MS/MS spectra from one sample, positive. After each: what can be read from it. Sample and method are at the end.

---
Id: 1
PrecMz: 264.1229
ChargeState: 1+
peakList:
- [147.0444, 1.00, "C9H7O2+"]
- [116.0711, 0.35, "C5H10NO2+"]
- [193.0865, 0.27, "C11H13O3+"]
- [118.0867, 0.22, "C5H12NO2+"]
- [111.0446, 0.17, "C6H7O2+"]
- [70.0660, 0.16, "C4H8N+"]
- [218.1545, 0.14]
- [175.0759, 0.11, "C11H11O2+"]
- [107.0498, 0.10, "C7H7O+"]
- [187.1124, 0.07, "C13H15O+"]
-> Ion formula probably C14H18NO4+. Estimated probability 0.56. It comes off at 629 s.

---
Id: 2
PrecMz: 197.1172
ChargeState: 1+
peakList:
- [137.0600, 1.00, "C8H9O2+"]
- [123.0808, 0.58, "C8H11O+"]
- [137.0963, 0.48, "C9H13O+"]
- [139.0756, 0.33, "C8H11O2+"]
- [95.0861, 0.22, "C7H11+"]
- [179.1062, 0.21]
- [109.1016, 0.20, "C8H13+"]
- [105.0340, 0.19, "C7H5O+"]
- [197.1178, 0.09, "C11H17O3+ (precursor)"]
- [133.1012, 0.08, "C10H13+"]
-> Composition C11H17O3+; not identified further. Estimated probability 0.99. It comes off at 630 s.

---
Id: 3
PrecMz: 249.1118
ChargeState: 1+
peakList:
- [249.1125, 1.00, "C14H17O4+ (precursor)"]
- [159.0808, 0.32, "C11H11O+"]
- [187.0759, 0.29, "C12H11O2+"]
- [189.0914, 0.16, "C12H13O2+"]
- [131.0859, 0.14, "C10H11+"]
- [204.0789, 0.13, "C12H12O3+•"]
- [161.0964, 0.13, "C11H13O+"]
- [231.1016, 0.12, "C14H15O3+"]
- [129.0703, 0.08, "C10H9+"]
- [171.0806, 0.07, "C12H11O+"]
-> Composition C14H17O4+; not identified further. Estimated probability 1.00. It comes off at 633 s.

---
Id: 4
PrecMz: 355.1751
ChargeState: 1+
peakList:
- [133.1015, 1.00, "C10H13+"]
- [131.0859, 0.30, "C10H11+"]
- [175.1122, 0.26, "C12H15O+"]
- [147.1171, 0.20, "C11H15+"]
- [105.0704, 0.18, "C8H9+"]
- [91.0548, 0.12, "C7H7+"]
- [193.1228, 0.10, "C12H17O2+"]
- [85.0291, 0.07, "C4H5O2+"]
- [145.1015, 0.07, "C11H13+"]
- [119.0860, 0.06, "C9H11+"]
-> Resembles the [M+H-H2O]+ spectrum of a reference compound (CC(=O)CCC1=C(C)C(OC2OC(CO)C(O)C(O)C2O)C(O)CC1(C)C, m/z 371.2064); the precursor differs by -CH4. Ion formula C18H27O7+. Treat the relationship as a lead only. It comes off at 630 s.

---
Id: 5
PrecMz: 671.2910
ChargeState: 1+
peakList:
- [127.0393, 1.00, "C6H7O3+"]
- [103.0395, 0.86, "C4H7O3+"]
- [85.0291, 0.65, "C4H5O2+"]
- [145.0498, 0.61, "C6H9O4+"]
- [301.1804, 0.55, "C19H25O3+"]
- [271.1699, 0.21, "C18H23O2+"]
- [283.1699, 0.19, "C19H23O2+"]
- [163.0604, 0.17, "C6H11O5+"]
- [97.0290, 0.17, "C5H5O2+"]
- [329.1754, 0.14, "C20H25O4+"]
-> Composition C32H47O15+; not identified further. Estimated probability 0.99. It comes off at 627 s.

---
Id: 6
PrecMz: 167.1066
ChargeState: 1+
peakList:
- [121.1017, 1.00, "C9H13+"]
- [107.0861, 0.87, "C8H11+"]
- [167.1069, 0.83, "C10H15O2+ (precursor)"]
- [121.0653, 0.61, "C8H9O+"]
- [107.0498, 0.53, "C7H7O+"]
- [93.0706, 0.53, "C7H9+"]
- [149.0965, 0.50, "C10H13O+"]
- [109.0654, 0.47, "C7H9O+"]
- [139.1121, 0.44, "C9H15O+"]
- [149.0452, 0.41]
-> C10H15O2+; most likely C10H14O2 as [M+H]+. No structure assigned. Estimated probability 0.78. It comes off at 628 s.

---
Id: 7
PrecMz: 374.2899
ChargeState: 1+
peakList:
- [88.0764, 1.00, "C4H10NO+"]
- [86.0972, 0.11, "C5H12N+"]
- [188.1651, 0.10, "C10H22NO2+"]
- [260.1864, 0.09, "C13H26NO4+"]
- [70.0660, 0.07, "C4H8N+"]
- [116.0711, 0.04, "C5H10NO2+"]
- [62.0610, 0.04, "C2H8NO+"]
- [72.0816, 0.03]
- [374.2908, 0.02, "C20H40NO5+ (precursor)"]
-> C20H40NO5+; most likely C20H39NO5 as [M+H]+. No structure assigned. Estimated probability 0.82. It comes off at 627 s.

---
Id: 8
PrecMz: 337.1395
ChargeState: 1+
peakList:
- [130.0502, 1.00, "C5H8NO3+"]
- [120.0812, 0.81, "C8H10N+"]
- [202.1232, 0.80, "C13H16NO+"]
- [186.0918, 0.32, "C12H12NO+"]
- [216.1388, 0.32, "C14H18NO+"]
- [166.0866, 0.30, "C9H12NO2+"]
- [84.0451, 0.12, "C4H6NO+"]
- [232.0973, 0.11, "C13H14NO3+"]
- [172.0607, 0.08, "C7H10NO4+"]
- [177.0551, 0.07, "C10H9O3+"]
-> C16H21N2O6+; most likely C16H20N2O6 as [M+H]+. No structure assigned. Class: Carboxylic acids and derivatives. Estimated probability 0.94. It comes off at 626 s.
Structure candidates for C16H20N2O6 [M+H]+, most likely first: CC(=O)NC(CCC(=O)NC(Cc1ccccc1)C(=O)O)C(=O)O (in silico) 0.18; not listed 0.82

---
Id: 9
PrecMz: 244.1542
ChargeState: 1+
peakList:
- [167.0705, 1.00, "C9H11O3+"]
- [209.0813, 0.16]
- [227.1279, 0.13, "C12H19O4+"]
- [191.1070, 0.13, "C12H15O2+"]
- [181.1226, 0.12, "C11H17O2+"]
- [177.0550, 0.11]
- [163.1120, 0.09, "C11H15O+"]
- [111.0445, 0.07, "C6H7O2+"]
- [109.1017, 0.05, "C8H13+"]
- [153.1277, 0.05, "C10H17O+"]
-> Composition C12H22NO4+; not identified further. Estimated probability 0.91. It comes off at 630 s.

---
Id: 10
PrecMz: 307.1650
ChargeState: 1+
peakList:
- [164.0708, 1.00, "C9H10NO2+"]
- [138.0916, 0.33, "C8H12NO+"]
- [182.0815, 0.33, "C9H12NO3+"]
- [152.0708, 0.18, "C8H10NO2+"]
- [103.0395, 0.15, "C4H7O3+"]
- [127.0393, 0.14, "C6H7O3+"]
- [85.0291, 0.10, "C4H5O2+"]
- [170.0814, 0.06, "C8H12NO3+"]
- [136.0759, 0.05, "C8H10NO+"]
- [126.0917, 0.04, "C7H12NO+"]
-> Composition C16H23N2O4+; not identified further. Estimated probability 0.99. It comes off at 627 s.

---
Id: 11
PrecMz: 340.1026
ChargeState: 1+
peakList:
- [120.0813, 1.00, "C8H10N+"]
- [240.0661, 0.80, "C14H10NO3+"]
- [258.0768, 0.60, "C14H12NO4+"]
- [230.0817, 0.44, "C13H12NO3+"]
- [276.0881, 0.38, "C14H14NO5+"]
- [156.0296, 0.37, "C6H6NO4+"]
- [248.0925, 0.23, "C13H14NO4+"]
- [196.0764, 0.22, "C13H10NO+"]
- [268.0613, 0.21, "C15H10NO4+"]
- [177.0552, 0.18, "C10H9O3+"]
-> C15H18NO8+; most likely C15H17NO8 as [M+H]+. No structure assigned. Estimated probability 0.96. It comes off at 626 s.
Structure candidates for C15H17NO8 [M+H]+, most likely first: O=C(O)CC(O)(CC(=O)O)C(=O)NC(Cc1ccccc1)C(=O)O 0.18; O=C(O)CC(O)(CC(=O)NC(Cc1ccccc1)C(=O)O)C(=O)O 0.16; not listed 0.66

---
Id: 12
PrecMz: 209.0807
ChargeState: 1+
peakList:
- [167.0705, 1.00, "C9H11O3+"]
- [177.0551, 0.19, "C10H9O3+"]
- [149.0601, 0.17, "C9H9O2+"]
- [131.0859, 0.13, "C10H11+"]
- [149.0964, 0.11]
- [121.0652, 0.09, "C8H9O+"]
- [191.1070, 0.07]
- [145.1015, 0.05]
- [116.0711, 0.05]
- [107.0860, 0.05, "C8H11+"]
-> Composition C11H13O4+; not identified further. Estimated probability 1.00. It comes off at 630 s.

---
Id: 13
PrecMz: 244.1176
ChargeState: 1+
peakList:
- [167.0703, 1.00, "C9H11O3+"]
- [209.0810, 0.17, "C11H13O4+"]
- [177.0547, 0.13, "C10H9O3+"]
- [227.0917, 0.04]
- [168.0737, 0.02]
-> C11H18NO5+; most likely C11H14O5 as [M+NH4]+. No structure assigned. Estimated probability 0.99. It comes off at 631 s.
Structure candidates for C11H14O5 [M+NH4]+, most likely first: 3-(3-methylfuran-2,5-diyl)-dipropionic acid, Cc1cc(CCC(=O)O)oc1CCC(=O)O 0.10; not listed 0.90

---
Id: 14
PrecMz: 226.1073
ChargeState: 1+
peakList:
- [226.1075, 1.00, "C11H16NO4+ (precursor)"]
- [180.1022, 0.70, "C10H14NO2+"]
- [109.1016, 0.31, "C8H13+"]
- [95.0861, 0.26, "C7H11+"]
- [72.0816, 0.19, "C4H10N+"]
- [167.0706, 0.18, "C9H11O3+"]
- [123.1172, 0.12, "C9H15+"]
- [123.0809, 0.11, "C8H11O+"]
- [76.0401, 0.11, "C2H6NO2+"]
- [208.1332, 0.09]
-> Ion formula probably C11H16NO4+. Estimated probability 0.77. It comes off at 629 s.

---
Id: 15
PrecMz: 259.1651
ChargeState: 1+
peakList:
- [223.1444, 1.00, "C12H19N2O2+"]
- [154.1229, 0.30, "C9H16NO+"]
- [241.1552, 0.23, "C12H21N2O3+"]
- [180.1388, 0.11, "C11H18NO+"]
- [172.1336, 0.10, "C9H18NO2+"]
- [198.1494, 0.07, "C11H20NO2+"]
- [130.0503, 0.05, "C5H8NO3+"]
- [84.0451, 0.04, "C4H6NO+"]
- [224.1480, 0.03]
- [137.0965, 0.03]
-> C12H23N2O4+; most likely C12H22N2O4 as [M+H]+. No structure assigned. Class: Fatty Acyls. Estimated probability 0.91. It comes off at 628 s.

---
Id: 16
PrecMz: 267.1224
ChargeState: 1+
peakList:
- [249.1122, 1.00, "C14H17O4+"]
- [187.0758, 0.22, "C12H11O2+"]
- [159.0807, 0.19, "C11H11O+"]
- [189.0915, 0.11, "C12H13O2+"]
- [204.0786, 0.08]
- [231.1019, 0.08, "C14H15O3+"]
- [131.0859, 0.07, "C10H11+"]
- [161.0964, 0.06, "C11H13O+"]
- [219.1019, 0.06, "C13H15O3+"]
- [250.1162, 0.04]
-> C14H19O5+; most likely C14H18O5 as [M+H]+. No structure assigned. Estimated probability 0.93. It comes off at 632 s.

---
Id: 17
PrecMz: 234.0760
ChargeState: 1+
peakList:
- [188.0709, 1.00, "C11H10NO2+"]
- [234.0762, 0.37, "C12H12NO4+ (precursor)"]
- [160.0759, 0.19, "C10H10NO+"]
- [217.0973, 0.11]
- [216.0659, 0.07, "C12H10NO3+"]
- [191.0819, 0.06]
- [189.0747, 0.03]
-> C12H12NO4+; most likely C12H11NO4 as [M+H]+. No structure assigned. Estimated probability 0.93. It comes off at 629 s.

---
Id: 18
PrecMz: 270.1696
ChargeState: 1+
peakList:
- [252.1596, 1.00, "C14H22NO3+"]
- [270.1705, 0.51, "C14H24NO4+ (precursor)"]
- [116.0710, 0.19, "C5H10NO2+"]
- [70.0660, 0.11, "C4H8N+"]
- [234.1492, 0.06, "C14H20NO2+"]
- [154.1229, 0.04, "C9H16NO+"]
- [128.1073, 0.04]
- [138.0917, 0.03]
- [253.1635, 0.03]
- [208.1337, 0.03]
-> Composition C14H24NO4+; not identified further. Estimated probability 1.00. It comes off at 632 s.

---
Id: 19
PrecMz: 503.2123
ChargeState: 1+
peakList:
- [197.1176, 1.00, "C11H17O3+"]
- [127.0394, 0.40, "C6H7O3+"]
- [103.0396, 0.15, "C4H7O3+"]
- [179.1071, 0.15, "C11H15O2+"]
- [85.0291, 0.14, "C4H5O2+"]
- [213.1602, 0.13]
- [145.0499, 0.11, "C6H9O4+"]
- [109.0290, 0.10, "C6H5O2+"]
- [83.0499, 0.09, "C5H7O+"]
- [135.1172, 0.08, "C10H15+"]
-> Composition C23H35O12+; not identified further. Estimated probability 1.00. It comes off at 626 s.

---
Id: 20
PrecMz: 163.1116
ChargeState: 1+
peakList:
- [135.1172, 1.00, "C10H15+"]
- [107.0861, 0.53, "C8H11+"]
- [131.0495, 0.37]
- [89.0604, 0.27]
- [93.0705, 0.23, "C7H9+"]
- [163.1120, 0.21, "C11H15O+ (precursor)"]
- [85.0291, 0.19]
- [57.0708, 0.18, "C4H9+"]
- [103.0396, 0.14]
- [103.0548, 0.13, "C8H7+"]
-> Composition C11H15O+; not identified further. Estimated probability 1.00. It comes off at 628 s.

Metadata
Organism: Mus musculus
Acquired on: Q-Exactive
Study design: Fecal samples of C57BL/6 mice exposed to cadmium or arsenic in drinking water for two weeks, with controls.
Medium: drinking water
Time: 2 weeks exposure
Material: feces
Strain: C57BL/6
Method: nanoLC Q-Exactive positive DDA
Data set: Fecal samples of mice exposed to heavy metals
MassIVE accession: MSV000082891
